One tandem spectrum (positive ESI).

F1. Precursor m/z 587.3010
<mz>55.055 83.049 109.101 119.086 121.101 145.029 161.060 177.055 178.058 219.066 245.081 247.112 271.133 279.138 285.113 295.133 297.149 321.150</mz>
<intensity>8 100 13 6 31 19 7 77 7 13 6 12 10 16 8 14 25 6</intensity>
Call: Composition C36H43O7+; not identified further. Class: Diarylheptanoids. RT = 6.4 min.
Annotated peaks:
55.055 C4H7+
83.049 C5H7O+
109.101 C8H13+
119.086 C9H11+
121.101 C9H13+
145.029 C9H5O2+
161.060 C10H9O2+
177.055 C10H9O3+
219.066 C12H11O4+
245.081 C14H13O4+
247.112 C18H15O+
271.133 C17H19O3+
279.138 C19H19O2+
285.113 C17H17O4+
295.133 C19H19O3+
297.149 C19H21O3+
321.150 C21H21O3+
